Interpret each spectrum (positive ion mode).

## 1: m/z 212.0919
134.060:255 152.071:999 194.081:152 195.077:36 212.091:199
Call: Ion C10H14NO4+, likely [M+H]+ of C10H13NO4; structure open. Retention time: 16 s.
Fragment ions: 134.060 C8H8NO+ (loss of C2H6O3); 152.071 C8H10NO2+ (loss of C2H4O2); 194.081 C10H12NO3+ (loss of H2O); 212.091 C10H14NO4+ (precursor)
Structure candidates for C10H13NO4 [M+H]+, most likely first: CC(=O)OCc1c(CO)cnc(C)c1O, p=8%; CC(=O)OCc1cnc(C)c(O)c1CO (in silico), p=3%; something else, p=89%

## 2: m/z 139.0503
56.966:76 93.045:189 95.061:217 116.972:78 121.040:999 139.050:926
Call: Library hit: Urocanic acid; C6H6N2O2; [M+H]+; O=C(O)C=Cc1cnc[nH]1. Retention time: 17 s.
Fragment ions: 93.045 C5H5N2+ (loss of CH2O2); 95.061 C5H7N2+ (loss of CO2); 121.040 C6H5N2O+ (loss of H2O); 139.050 C6H7N2O2+ (precursor)

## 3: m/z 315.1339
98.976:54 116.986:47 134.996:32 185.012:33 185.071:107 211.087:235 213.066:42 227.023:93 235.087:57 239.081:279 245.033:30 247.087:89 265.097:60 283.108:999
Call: Ion C17H19N2O4+, likely [M+H]+ of C17H18N2O4; structure open. Retention time: 18 s.
Fragment ions: 185.071 C11H9N2O+; 211.087 C13H11N2O+; 213.066 C12H9N2O2+; 235.087 C15H11N2O+ (loss of C2H8O3); 239.081 C14H11N2O2+ (loss of C3H8O2); 247.087 C16H11N2O+ (loss of CH8O3); 265.097 C16H13N2O2+ (loss of CH6O2); 283.108 C16H15N2O3+ (loss of CH4O)
Structure candidates for C17H18N2O4 [M+H]+, most likely first: COC(CC(=O)c1nccc2c1[nH]c1ccccc12)C(O)CO (in silico), p=18%; something else, p=82%

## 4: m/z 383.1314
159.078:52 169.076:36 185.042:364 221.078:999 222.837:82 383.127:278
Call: Ion C16H24NaO9+, likely [M+Na]+ of C16H24O9; structure open. Retention time: 18 s.
Fragment ions: 159.078 C9H12NaO+; 185.042 C6H10NaO5+; 221.078 C10H14NaO4+
Structure candidates for C16H24O9 [M+Na]+, most likely first: Deoxyloganic acid (Not validated), CC1CCC2C(C(=O)O)=COC(OC3OC(CO)C(O)C(O)C3O)C12, p=10%; something else, p=90%

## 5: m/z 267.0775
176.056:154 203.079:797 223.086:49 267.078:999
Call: Ion C10H16N2NaO3S+, likely [M+Na]+ of C10H16N2O3S; structure open. Another ion of the same compound would help confirm this. Retention time: 17 s.
Fragment ions: 176.056 C7H9N2NaO2+•; 203.079 C9H12N2NaO2+ (loss of CH4OS); 267.078 C10H16N2NaO3S+ (precursor)

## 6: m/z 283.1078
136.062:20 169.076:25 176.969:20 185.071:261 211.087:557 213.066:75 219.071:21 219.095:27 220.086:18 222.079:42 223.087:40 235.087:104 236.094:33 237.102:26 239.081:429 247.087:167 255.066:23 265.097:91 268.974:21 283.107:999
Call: Ion formula C16H15N2O3+; adduct and structure open. Retention time: 18 s.
Fragment ions: 169.076 C11H9N2+; 185.071 C11H9N2O+ (loss of C5H6O2); 211.087 C13H11N2O+ (loss of C3H4O2); 213.066 C12H9N2O2+ (loss of C4H6O); 223.087 C14H11N2O+ (loss of C2H4O2); 235.087 C15H11N2O+ (loss of CH4O2); 237.102 C15H13N2O+ (loss of CH2O2); 239.081 C14H11N2O2+ (loss of C2H4O); 247.087 C16H11N2O+ (loss of 2 H2O); 265.097 C16H13N2O2+ (loss of H2O); 283.107 C16H15N2O3+ (precursor)

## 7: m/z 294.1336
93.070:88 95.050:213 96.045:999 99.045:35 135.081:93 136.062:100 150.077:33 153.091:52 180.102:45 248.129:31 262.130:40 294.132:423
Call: Ion formula C15H20NO5+; adduct and structure open. Retention time: 17 s.
Fragment ions: 93.070 C7H9+; 95.050 C6H7O+; 96.045 C5H6NO+; 135.081 C9H11O+; 153.091 C9H13O2+; 180.102 C10H14NO2+; 294.132 C15H20NO5+ (precursor)

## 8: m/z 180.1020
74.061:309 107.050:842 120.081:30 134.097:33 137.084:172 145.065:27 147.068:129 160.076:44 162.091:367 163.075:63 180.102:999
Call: Ion C10H14NO2+, likely [M+H]+ of C10H13NO2; structure open. Retention time: 16 s.
Fragment ions: 74.061 C3H8NO+; 107.050 C7H7O+ (loss of C3H7NO); 137.084 C8H11NO+•; 147.068 C9H9NO+•; 162.091 C10H12NO+ (loss of H2O); 163.075 C10H11O2+ (loss of NH3); 180.102 C10H14NO2+ (precursor)

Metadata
Organisms in the study include: Botrytis cinerea, Bacillus subtilis
MS platform: Q Exactive HF
Method: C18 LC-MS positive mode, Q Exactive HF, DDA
Study: Botrytis-Bacillus - Interaction
Accession: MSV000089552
